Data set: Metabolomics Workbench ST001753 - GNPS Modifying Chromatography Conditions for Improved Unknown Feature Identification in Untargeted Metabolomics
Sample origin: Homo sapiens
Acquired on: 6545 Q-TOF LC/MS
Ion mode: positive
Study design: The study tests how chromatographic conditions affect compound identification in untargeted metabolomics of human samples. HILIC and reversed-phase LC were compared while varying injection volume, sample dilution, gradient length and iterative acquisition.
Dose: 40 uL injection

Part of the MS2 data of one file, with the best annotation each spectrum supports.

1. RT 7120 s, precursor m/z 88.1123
41.0391;52 C3H5+ loss of C2H9N
43.0547;61 C3H7+ loss of C2H7N
44.0499;12 C2H6N+ loss of C3H8
46.0654;100 C2H8N+ loss of C3H6
55.9351;6
59.9309;4
60.0806;12 C3H10N+ loss of C2H4
88.1111;11 C5H14N+ (precursor)
Assignment: Best ion formula, uncertain: C5H14N+. Class: Organonitrogen compounds. Confidence 0.89.

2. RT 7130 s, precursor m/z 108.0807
41.0391;7 C3H5+ loss of C4H5N
65.0376;13 C5H5+ loss of C2H5N
67.0543;22 C5H7+ loss of C2H3N
80.0490;3 C5H6N+ loss of C2H4
81.0567;3
92.0494;14 C6H6N+ loss of CH4
93.0573;7 C6H7N+•
106.0626;1
108.0802;100 C7H10N+ (precursor)
Assignment: Putatively 2,6-Dimethylpyridine (C7H9N, [M+H]+): Cc1cccc(C)n1. (Pyridines and derivatives)

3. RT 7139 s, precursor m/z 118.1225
44.0499;100 C2H6N+ loss of C4H10O
45.0339;39 C2H5O+ loss of C4H11N
58.0647;28 C3H8N+ loss of C3H8O
59.0733;16
71.9295;15
72.0806;61 C4H10N+ loss of C2H6O
72.9362;17
74.0966;19 C4H12N+ loss of C2H4O
100.1122;37 C6H14N+ loss of H2O
118.1217;24 C6H16NO+ (precursor)
Assignment: [M+H]+ of C6H15NO. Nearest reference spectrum N,N-Diethylethanolamine, CCN(CC)CCO; the fit is partial, so an isomer is as likely. Class: Organic nitrogen compounds > Organonitrogen compounds.

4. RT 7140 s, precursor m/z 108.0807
41.0394;14 C3H5+ loss of C4H5N
42.0331;4 C2H4N+ loss of C5H6
65.0389;21 C5H5+ loss of C2H5N
67.0543;26 C5H7+ loss of C2H3N
78.0406;5
79.0530;4
92.0488;13 C6H6N+ loss of CH4
93.0573;4 C6H7N+•
106.0647;5
108.0809;100 C7H10N+ (precursor)
Assignment: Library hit: 2,6-Dimethylpyridine; C7H9N; [M+H]+; Cc1cccc(C)n1. Class: Pyridines and derivatives.

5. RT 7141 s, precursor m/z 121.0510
52.0185;4 C3H2N+ loss of C2H3N3
67.0294;18 C3H3N2+ loss of C2H2N2
94.0401;54 C4H4N3+ loss of HCN
121.0506;100 C5H5N4+ (precursor)
Assignment: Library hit: Purine; C5H4N4; [M+H]+; c1ncc2nc[nH]c2n1. Belongs to Organoheterocyclic compounds > Imidazopyrimidines.

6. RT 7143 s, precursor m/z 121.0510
43.0293;2
52.0182;5 C3H2N+ loss of C2H3N3
67.0294;21 C3H3N2+ loss of C2H2N2
94.0399;56 C4H4N3+ loss of HCN
121.0505;100 C5H5N4+ (precursor)
Assignment: Level 2: Purine | C5H4N4 | [M+H]+ | c1ncc2nc[nH]c2n1. Belongs to Imidazopyrimidines.

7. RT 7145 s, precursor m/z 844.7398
261.2210;30 C18H29O+
545.4548;18 C35H61O4+
547.4725;19 C35H63O4+
549.4871;100 C35H65O4+
550.4912;16
571.4717;45 C37H63O4+
573.4861;39 C37H65O4+
599.5015;18 C39H67O4+
827.7090;15 C53H95O6+ loss of NH3
844.7370;43 C53H98NO6+ (precursor)
Assignment: triacylglycerol; TG 50:4; C53H94O6; [M+NH4]+. Sum composition; the individual chains are not resolved.

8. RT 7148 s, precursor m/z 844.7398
243.2107;14 C18H27+
261.2207;33 C18H29O+
545.4553;19 C35H61O4+
547.4720;15 C35H63O4+
549.4872;100 C35H65O4+
571.4708;37 C37H63O4+
573.4869;42 C37H65O4+
599.5034;18 C39H67O4+
827.7107;19 C53H95O6+ loss of NH3
844.7362;42 C53H98NO6+ (precursor)
Assignment: Lipid: TG 50:4 (C53H94O6, [M+NH4]+).

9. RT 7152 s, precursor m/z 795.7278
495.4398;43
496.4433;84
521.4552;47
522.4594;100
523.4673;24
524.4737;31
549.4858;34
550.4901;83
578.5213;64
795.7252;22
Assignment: No annotation.

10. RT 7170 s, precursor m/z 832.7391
533.4543;22 C34H61O4+
535.4701;100 C34H63O4+
536.4738;17
547.4713;31 C35H63O4+
561.4875;26 C36H65O4+
573.4860;60 C37H65O4+
575.5033;12 C37H67O4+
587.5020;27 C38H67O4+
601.5148;17
832.7385;38 C52H98NO6+ (precursor)
Assignment: Level 3: TG 49:3 | C52H94O6 | [M+NH4]+. Only the total of carbons and double bonds is known.

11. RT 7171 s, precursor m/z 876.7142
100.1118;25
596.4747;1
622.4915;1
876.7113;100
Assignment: Unassigned.

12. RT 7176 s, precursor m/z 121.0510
43.0292;2
52.0185;5 C3H2N+ loss of C2H3N3
67.0294;16 C3H3N2+ loss of C2H2N2
94.0399;51 C4H4N3+ loss of HCN
121.0506;100 C5H5N4+ (precursor)
Assignment: Neutral formula C5H4N4 ([M+H]+); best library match Purine, SMILES c12ncncc1nc[nH]2. No standard was run, so an isomer is possible. (Imidazopyrimidines)

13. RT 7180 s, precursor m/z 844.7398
261.2205;35 C18H29O+
545.4553;39 C35H61O4+
547.4693;47 C35H63O4+
549.4868;100 C35H65O4+
571.4713;66 C37H63O4+
573.4882;47 C37H65O4+
575.4962;34
599.4996;38
827.7067;32
844.7366;69 C53H98NO6+ (precursor)
Assignment: [M+NH4]+ of TG 50:4, C53H94O6 (rule-based lipid annotation). Only the total of carbons and double bonds is known.

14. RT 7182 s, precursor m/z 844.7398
261.2198;26 C18H29O+
545.4553;36 C35H61O4+
547.4720;47 C35H63O4+
549.4870;64 C35H65O4+
550.4900;28
571.4685;100
573.4843;50
599.5035;42 C39H67O4+
827.7114;29 C53H95O6+ loss of NH3
844.7382;46 C53H98NO6+ (precursor)
Assignment: Level 3: TG 50:4 | C53H94O6 | [M+NH4]+. Sum composition; the individual chains are not resolved.

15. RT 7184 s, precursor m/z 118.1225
44.0501;100 C2H6N+ loss of C4H10O
45.0338;46 C2H5O+ loss of C4H11N
58.0653;39 C3H8N+ loss of C3H8O
59.0729;17
72.0811;87 C4H10N+ loss of C2H6O
72.9361;14
74.0970;28 C4H12N+ loss of C2H4O
76.9316;13
100.1121;37 C6H14N+ loss of H2O
118.1219;21 C6H16NO+ (precursor)
Assignment: Formula C6H15NO, ion [M+H]+. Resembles N,N-Diethylethanolamine (C(C)N(CC)CCO) but not peak for peak; possibly an isomer. Class: Organonitrogen compounds.

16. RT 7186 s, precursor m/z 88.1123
41.0389;28 C3H5+ loss of C2H9N
43.0546;48 C3H7+ loss of C2H7N
44.0499;14 C2H6N+ loss of C3H8
46.0656;100 C2H8N+ loss of C3H6
60.0808;5 C3H10N+ loss of C2H4
88.1127;10 C5H14N+ (precursor)
Assignment: Best ion formula, uncertain: C5H14N+. Class: Organonitrogen compounds. Confidence 0.89.

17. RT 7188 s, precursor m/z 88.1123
41.0392;35 C3H5+ loss of C2H9N
43.0547;51 C3H7+ loss of C2H7N
44.0496;7 C2H6N+ loss of C3H8
46.0655;100 C2H8N+ loss of C3H6
60.0815;4
88.1133;5
Assignment: Best ion formula, uncertain: C5H14N+. Class: Organonitrogen compounds. Confidence 0.89.

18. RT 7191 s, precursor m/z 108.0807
41.0388;13 C3H5+ loss of C4H5N
65.0391;19 C5H5+ loss of C2H5N
66.0451;4
67.0545;16 C5H7+ loss of C2H3N
80.0490;3 C5H6N+ loss of C2H4
92.0489;16 C6H6N+ loss of CH4
93.0565;4 C6H7N+•
105.0425;3
106.0642;2
108.0802;100 C7H10N+ (precursor)
Assignment: C7H9N, seen as [M+H]+. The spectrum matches 2,6-Dimethylpyridine, Cc1cccc(C)n1 (MSI level 2). Class: Organoheterocyclic compounds / Pyridines and derivatives.

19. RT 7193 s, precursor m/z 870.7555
263.2365;5 C18H31O+
573.4874;100 C37H65O4+
574.4905;16
575.5014;3
599.5022;57 C39H67O4+
600.5050;9
853.7256;19 C55H97O6+ loss of NH3
854.7285;6
870.7517;35 C55H100NO6+ (precursor)
Assignment: Lipid: TG 52:5 (C55H96O6, [M+NH4]+). Only the total of carbons and double bonds is known.

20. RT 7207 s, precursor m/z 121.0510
52.0187;5 C3H2N+ loss of C2H3N3
67.0294;18 C3H3N2+ loss of C2H2N2
94.0400;63 C4H4N3+ loss of HCN
121.0505;100 C5H5N4+ (precursor)
Assignment: C5H4N4, seen as [M+H]+. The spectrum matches Purine, c1ncc2nc[nH]c2n1 (MSI level 2). Class: Imidazopyrimidines.

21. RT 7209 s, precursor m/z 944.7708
163.1494;5
203.1778;5
311.2352;12 C22H31O+
337.2720;12 C21H37O3+
597.4894;11
599.5024;100 C39H67O4+
600.5045;16
647.5012;35 C43H67O4+
927.7422;10 C61H99O6+ loss of NH3
944.7656;83 C61H102NO6+ (precursor)
Assignment: triacylglycerol; TG 58:10; C61H98O6; [M+NH4]+. Only the total of carbons and double bonds is known.

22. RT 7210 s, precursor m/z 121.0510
43.0295;2
52.0188;4 C3H2N+ loss of C2H3N3
67.0294;17 C3H3N2+ loss of C2H2N2
94.0400;57 C4H4N3+ loss of HCN
121.0504;100 C5H5N4+ (precursor)
Assignment: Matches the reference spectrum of Purine. Formula C5H4N4, ion [M+H]+, structure c1ncc2nc[nH]c2n1. (Imidazopyrimidines)

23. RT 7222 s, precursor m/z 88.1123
41.0392;42 C3H5+ loss of C2H9N
43.0547;64 C3H7+ loss of C2H7N
44.0501;14 C2H6N+ loss of C3H8
46.0658;100 C2H8N+ loss of C3H6
60.0810;5 C3H10N+ loss of C2H4
70.9431;4
88.1113;13 C5H14N+ (precursor)
Assignment: Best ion formula, uncertain: C5H14N+. Class: Organonitrogen compounds. Confidence 0.89.

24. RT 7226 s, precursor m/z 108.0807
41.0394;12 C3H5+ loss of C4H5N
42.0336;4 C2H4N+ loss of C5H6
65.0392;19 C5H5+ loss of C2H5N
67.0544;39 C5H7+ loss of C2H3N
69.0327;3
80.0490;5 C5H6N+ loss of C2H4
92.0496;8 C6H6N+ loss of CH4
93.0570;7 C6H7N+•
106.0644;4
108.0803;100 C7H10N+ (precursor)
Assignment: Neutral formula C7H9N ([M+H]+); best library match 2,6-Dimethylpyridine, SMILES Cc1cccc(C)n1. Belongs to Organoheterocyclic compounds / Pyridines and derivatives.

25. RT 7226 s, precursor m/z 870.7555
263.2367;6 C18H31O+
571.4704;21 C37H63O4+
573.4869;100 C37H65O4+
574.4901;16
575.5020;14 C37H67O4+
599.5027;72 C39H67O4+
600.5045;14
601.5172;7 C39H69O4+
853.7264;26 C55H97O6+ loss of NH3
870.7527;45 C55H100NO6+ (precursor)
Assignment: Level 3: TG 52:5 | C55H96O6 | [M+NH4]+.

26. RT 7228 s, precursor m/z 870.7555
261.2208;6 C18H29O+
571.4703;21 C37H63O4+
573.4863;100 C37H65O4+
574.4897;15
575.5021;18 C37H67O4+
599.5019;71 C39H67O4+
600.5051;12
601.5184;11 C39H69O4+
853.7261;24 C55H97O6+ loss of NH3
870.7516;46 C55H100NO6+ (precursor)
Assignment: triacylglycerol; TG 52:5; C55H96O6; [M+NH4]+.

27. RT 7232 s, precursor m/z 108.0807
41.0392;24 C3H5+ loss of C4H5N
42.0334;3 C2H4N+ loss of C5H6
54.0425;3
65.0383;22 C5H5+ loss of C2H5N
67.0544;31 C5H7+ loss of C2H3N
68.0476;4
80.0501;7 C5H6N+ loss of C2H4
92.0499;14 C6H6N+ loss of CH4
93.0568;10 C6H7N+•
108.0804;100 C7H10N+ (precursor)
Assignment: 2,6-Dimethylpyridine, C7H9N, [M+H]+, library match (level 2). SMILES Cc1cccc(C)n1 A positional isomer or stereoisomer could give the same spectrum. Compound class: Pyridines and derivatives.

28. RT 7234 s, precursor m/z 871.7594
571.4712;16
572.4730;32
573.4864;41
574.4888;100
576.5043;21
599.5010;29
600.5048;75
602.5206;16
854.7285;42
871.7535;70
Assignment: Unassigned.

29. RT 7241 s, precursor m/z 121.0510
43.0296;2
52.0182;4 C3H2N+ loss of C2H3N3
67.0293;20 C3H3N2+ loss of C2H2N2
94.0400;55 C4H4N3+ loss of HCN
121.0505;100 C5H5N4+ (precursor)
Assignment: [M+H]+ of Purine (C5H4N4); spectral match. c1ncnc2[nH]cnc12. (Imidazopyrimidines)

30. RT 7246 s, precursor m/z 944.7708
269.2255;24 C20H29+
287.2361;23 C20H31O+
337.2735;21 C21H37O3+
599.5007;42 C39H67O4+
600.5048;15
623.5027;100 C41H67O4+
624.5037;15
647.4976;19
927.7400;19 C61H99O6+ loss of NH3
944.7648;85 C61H102NO6+ (precursor)
Assignment: Best ion formula, uncertain: C61H102NO6+.

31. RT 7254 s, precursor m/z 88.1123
41.0390;33 C3H5+ loss of C2H9N
43.0547;65 C3H7+ loss of C2H7N
44.0500;11 C2H6N+ loss of C3H8
46.0656;100 C2H8N+ loss of C3H6
55.9566;4
58.0652;4
60.0804;5 C3H10N+ loss of C2H4
69.9376;4
88.1124;17 C5H14N+ (precursor)
Assignment: Best ion formula, uncertain: C5H14N+. Class: Organonitrogen compounds. Confidence 0.89.

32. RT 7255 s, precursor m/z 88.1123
41.0392;36 C3H5+ loss of C2H9N
43.0544;65 C3H7+ loss of C2H7N
44.0499;10 C2H6N+ loss of C3H8
46.0655;100 C2H8N+ loss of C3H6
55.9347;9
55.9578;5
60.0812;3
88.1121;11 C5H14N+ (precursor)
Assignment: Best ion formula, uncertain: C5H14N+. Class: Organonitrogen compounds. Confidence 0.89.

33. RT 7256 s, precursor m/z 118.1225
44.0501;100 C2H6N+ loss of C4H10O
45.0337;31 C2H5O+ loss of C4H11N
58.0656;52 C3H8N+ loss of C3H8O
59.0733;36
71.9292;21
72.0811;67 C4H10N+ loss of C2H6O
72.9362;25
74.0966;15 C4H12N+ loss of C2H4O
76.9334;17
100.1113;36 C6H14N+ loss of H2O
Assignment: Level 3: C6H15NO | [M+H]+ | N,N-Diethylethanolamine or isomer | CCN(CC)CCO. Belongs to Organic nitrogen compounds / Organonitrogen compounds.

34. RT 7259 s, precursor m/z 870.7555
261.2211;15 C18H29O+
571.4712;54 C37H63O4+
573.4875;100 C37H65O4+
574.4895;13
575.5026;53 C37H67O4+
599.5027;77 C39H67O4+
600.5042;12
601.5182;18 C39H69O4+
853.7265;32 C55H97O6+ loss of NH3
870.7513;65 C55H100NO6+ (precursor)
Assignment: Lipid: TG 52:5 (C55H96O6, [M+NH4]+). Only the total of carbons and double bonds is known.

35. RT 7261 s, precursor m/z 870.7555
571.4707;52 C37H63O4+
573.4877;100 C37H65O4+
574.4908;15
575.5024;56 C37H67O4+
597.4883;16 C39H65O4+
599.5017;82 C39H67O4+
600.5054;16
601.5167;20 C39H69O4+
853.7263;34 C55H97O6+ loss of NH3
870.7534;65 C55H100NO6+ (precursor)
Assignment: Lipid: TG 52:5 (C55H96O6, [M+NH4]+).

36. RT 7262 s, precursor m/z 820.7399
521.4547;100 C33H61O4+
522.4590;14
523.4691;18 C33H63O4+
547.4692;32 C35H63O4+
549.4865;82 C35H65O4+
550.4884;14
575.5019;64 C37H67O4+
576.5048;13
603.5308;21
820.7329;17 C51H98NO6+ (precursor)
Assignment: Lipid: TG 48:2 (C51H94O6, [M+NH4]+).

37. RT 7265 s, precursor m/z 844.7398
203.1774;18
287.2356;28 C20H31O+
313.2731;25 C19H37O3+
523.4715;100 C33H63O4+
551.5016;55 C35H67O4+
571.4721;78 C37H63O4+
577.5165;31 C37H69O4+
599.5029;27 C39H67O4+
827.7073;37
844.7366;64 C53H98NO6+ (precursor)
Assignment: [M+NH4]+ of TG 50:4, C53H94O6 (rule-based lipid annotation).

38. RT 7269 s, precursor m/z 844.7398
287.2366;22 C20H31O+
313.2728;16 C19H37O3+
523.4713;100 C33H63O4+
524.4677;12 C32H62NO4+
551.5048;27 C35H67O4+
571.4704;47 C37H63O4+
577.5198;19 C37H69O4+
599.4995;16
827.7111;16 C53H95O6+ loss of NH3
844.7383;39 C53H98NO6+ (precursor)
Assignment: [M+NH4]+ of TG 50:4, C53H94O6 (rule-based lipid annotation).
